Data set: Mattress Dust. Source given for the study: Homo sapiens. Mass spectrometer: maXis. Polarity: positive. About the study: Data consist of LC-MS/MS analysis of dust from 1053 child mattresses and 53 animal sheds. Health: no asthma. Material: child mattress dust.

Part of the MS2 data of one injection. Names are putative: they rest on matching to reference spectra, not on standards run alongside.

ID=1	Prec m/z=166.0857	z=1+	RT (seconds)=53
91.0537 <48> <C7H7+ benzyl/tropylium>
93.0701 <32>
102.0451 <49>
103.0538 <884> <C8H7+>
104.0562 <127>
118.0647 <37>
119.0716 <36>
120.0802 <999> <C8H10N+ phenylalanine immonium>
121.0835 <62>
Result: Phenylalanine, NC(Cc1ccccc1)C(=O)O; C9H11NO2, [M+H]+. No standard was run. Likely class: Carboxylic acids and derivatives.
Candidates for C9H11NO2 [M+H]+, with the chance of each: Phenylalanine, NC(Cc1ccccc1)C(=O)O: 93%; none of these: 7%

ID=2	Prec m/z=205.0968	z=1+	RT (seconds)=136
115.0521 <342>
118.0645 <924> <C8H8N+ (piece *c1c[nH]c2ccccc12)>
130.0639 <215> <C9H8N+ indolylmethyl (quinolinium)>
132.0802 <338> <C9H10N+ (piece *Cc1c[nH]c2ccccc12)>
142.0641 <311> <C10H8N+>
143.0715 <492>
144.0792 <401> <C10H10N+>
146.0593 <999> <C9H8NO+>
159.0887 <193>
170.0578 <254>
Result: [M+H]+ of Tryptophan (C11H12N2O2); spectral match. NC(Cc1c[nH]c2ccccc12)C(=O)O. Belongs to Indoles and derivatives.

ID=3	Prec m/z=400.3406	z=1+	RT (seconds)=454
281.2472 <999> <C18H33O2+>
282.2508 <264>
282.2760 <195> <C18H36NO+>
283.2565 <36>
283.2770 <85>
357.1499 <34>
400.3372 <103> <precursor>
Result: C23H46NO4+; most likely C23H46NO4 as [M]+. No structure assigned.
Candidates for C23H46NO4 [M]+, with the chance of each: CCCCCCC=CCCCCCCCC(=O)OCC[N+](C)(CCO)CCO: 25%; 2-[(3S)-3-acetyloxyhexadecanoyl]oxyethyl-trimethylazanium, CCCCCCCCCCCCCC(CC(=O)OCC[N+](C)(C)C)OC(C)=O: 9%; none of these: 66%

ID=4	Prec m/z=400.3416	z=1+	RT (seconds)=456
109.0993 <20>
281.2470 <999> <C18H33O2+>
282.2497 <229>
283.2516 <34>
400.3414 <107> <precursor>
Result: C23H46NO4+; most likely C23H46NO4 as [M]+. No structure assigned.
Candidates for C23H46NO4 [M]+, with the chance of each: CCCCCCC=CCCCCCCCC(=O)OCC[N+](C)(CCO)CCO: 25%; 2-[(3S)-3-acetyloxyhexadecanoyl]oxyethyl-trimethylazanium, CCCCCCCCCCCCCC(CC(=O)OCC[N+](C)(C)C)OC(C)=O: 9%; none of these: 66%

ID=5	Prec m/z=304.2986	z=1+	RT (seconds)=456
91.0528 <265> <C7H7+>
92.0568 <41>
212.2358 <999> <C14H30N+>
213.2397 <144>
304.2990 <808> <precursor>
Result: Benzododecinium, CCCCCCCCCCCC[N+](C)(C)Cc1ccccc1 or a close isomer (C21H38N, [M]+). Likely class: Benzene and substituted derivatives.
Candidates for C21H38N [M]+, with the chance of each: Benzododecinium, CCCCCCCCCCCC[N+](C)(C)Cc1ccccc1: 97%; none of these: 3%

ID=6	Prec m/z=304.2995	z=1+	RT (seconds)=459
91.0538 <290> <C7H7+>
92.0588 <23>
212.2359 <999> <C14H30N+>
213.2390 <218>
304.2983 <630> <precursor>
Result: Benzododecinium, CCCCCCCCCCCC[N+](C)(C)Cc1ccccc1 or a close isomer (C21H38N, [M]+). Likely class: Benzene and substituted derivatives.
Candidates for C21H38N [M]+, with the chance of each: Benzododecinium, CCCCCCCCCCCC[N+](C)(C)Cc1ccccc1: 97%; none of these: 3%

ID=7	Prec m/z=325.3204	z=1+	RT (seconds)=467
97.0767 <36> <C5H9N2+>
141.1031 <23> <C7H13N2O+>
281.2943 <60> <C18H37N2+>
296.2922 <118> <C19H38NO+>
307.3089 <31> <C20H39N2+>
325.3207 <999> <precursor>
Result: C20H41N2O+; most likely C20H40N2O as [M+H]+. No structure assigned.
Candidates for C20H40N2O [M+H]+, with the chance of each: 2-(2-pentadecyl-4,5-dihydroimidazol-1-yl)ethanol, CCCCCCCCCCCCCCCC1=NCCN1CCO: 44%; none of these: 56%

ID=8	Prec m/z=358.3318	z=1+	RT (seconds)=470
269.2461 <999> <C17H33O2+>
270.2492 <153>
296.2923 <519> <C19H38NO+>
297.2966 <165>
358.3296 <78> <precursor>
Result: The ion is C21H44NO3+. Likely class: Fatty Acyls.

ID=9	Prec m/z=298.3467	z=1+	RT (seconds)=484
156.1741 <14> <C10H22N+>
158.1894 <111> <C10H24N+>
159.1939 <12>
184.2061 <17> <C12H26N+>
186.2200 <161> <C12H28N+>
187.2243 <14>
298.3467 <999> <precursor>
Result: The ion is C20H44N+. Likely class: Organonitrogen compounds.

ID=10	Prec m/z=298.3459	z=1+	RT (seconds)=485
158.1890 <149> <C10H24N+>
184.2032 <41>
186.2202 <165> <C12H28N+>
187.2206 <28>
298.3453 <999> <precursor>
Result: The ion is C20H44N+. Likely class: Organonitrogen compounds.

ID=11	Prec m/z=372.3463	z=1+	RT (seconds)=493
283.2623 <999> <C18H35O2+>
284.2651 <181>
309.2787 <33>
310.3113 <116> <C20H40NO+>
311.3122 <36>
354.3318 <36>
372.3447 <129> <precursor>
Result: The ion is C22H46NO3+.
Candidates for C22H46NO3 [M]+, with the chance of each: 2-hexadecanoyloxyethyl-(2-hydroxyethyl)-dimethylazanium, CCCCCCCCCCCCCCCC(=O)OCC[N+](C)(C)CCO: 30%; none of these: 70%

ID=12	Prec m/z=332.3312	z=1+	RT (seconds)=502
91.0544 <240> <C7H7+>
92.0565 <35>
240.2677 <999> <C16H34N+>
241.2710 <124>
242.2713 <31>
332.3305 <756> <precursor>
Result: Benzyl-dimethyl-tetradecylammonium, CCCCCCCCCCCCCC[N+](C)(C)Cc1ccccc1 or a close isomer (C23H42N, [M]+). Likely class: Benzene and substituted derivatives.
Candidates for C23H42N [M]+, with the chance of each: Benzyl-dimethyl-tetradecylammonium, CCCCCCCCCCCCCC[N+](C)(C)Cc1ccccc1: 97%; none of these: 3%

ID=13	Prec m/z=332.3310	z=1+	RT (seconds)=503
91.0544 <166> <C7H7+>
240.2681 <999> <C16H34N+>
241.2698 <106>
332.3307 <888> <precursor>
Result: Benzyl-dimethyl-tetradecylammonium, CCCCCCCCCCCCCC[N+](C)(C)Cc1ccccc1 or a close isomer (C23H42N, [M]+). Likely class: Benzene and substituted derivatives.
Candidates for C23H42N [M]+, with the chance of each: Benzyl-dimethyl-tetradecylammonium, CCCCCCCCCCCCCC[N+](C)(C)Cc1ccccc1: 97%; none of these: 3%

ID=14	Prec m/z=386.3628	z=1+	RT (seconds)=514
283.2641 <39>
297.2778 <999> <C19H37O2+>
298.2809 <234>
299.2843 <41>
324.3249 <339> <C21H42NO+>
325.3279 <122>
386.3612 <89> <precursor>
Result: The ion is C23H48NO3+. Likely class: Fatty Acyls.

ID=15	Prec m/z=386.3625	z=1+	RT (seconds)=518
283.2608 <38>
297.2775 <999> <C19H37O2+>
298.2809 <334>
299.2851 <37>
324.3243 <209> <C21H42NO+>
325.3271 <96>
386.3599 <142> <precursor>
Result: The ion is C23H48NO3+. Likely class: Fatty Acyls.

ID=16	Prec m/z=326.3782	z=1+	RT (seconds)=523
184.2044 <22> <C12H26N+>
185.2094 <5>
186.2202 <190> <C12H28N+>
187.2230 <28>
326.3777 <999> <precursor>
Result: Didecyl-dimethylammonium, CCCCCCCCCC[N+](C)(C)CCCCCCCCCC or a close isomer (C22H48N, [M]+). Likely class: Organonitrogen compounds.
Candidates for C22H48N [M]+, with the chance of each: Didecyl-dimethylammonium, CCCCCCCCCC[N+](C)(C)CCCCCCCCCC: 96%; none of these: 4%

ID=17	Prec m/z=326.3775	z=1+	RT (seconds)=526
184.2044 <43> <C12H26N+>
185.2107 <14>
186.2201 <306> <C12H28N+>
187.2227 <28>
326.3769 <999> <precursor>
Result: Didecyl-dimethylammonium, CCCCCCCCCC[N+](C)(C)CCCCCCCCCC or a close isomer (C22H48N, [M]+). Likely class: Organonitrogen compounds.
Candidates for C22H48N [M]+, with the chance of each: Didecyl-dimethylammonium, CCCCCCCCCC[N+](C)(C)CCCCCCCCCC: 96%; none of these: 4%

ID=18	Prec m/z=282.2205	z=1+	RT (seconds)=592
131.0829 <26>
134.0963 <382> <C9H12N+>
135.0992 <28>
148.1110 <29> <C10H14N+>
149.1206 <23>
170.0929 <46>
226.1566 <64> <C16H20N+>
266.1825 <20>
282.2202 <999> <precursor>
Result: DBDPA, CC(C)(C)c1ccc(Nc2ccc(C(C)(C)C)cc2)cc1 or a close isomer (C20H27N, [M+H]+). Likely class: Benzene and substituted derivatives.
Candidates for C20H27N [M+H]+, with the chance of each: DBDPA, CC(C)(C)c1ccc(Nc2ccc(C(C)(C)C)cc2)cc1: 16%; none of these: 84%
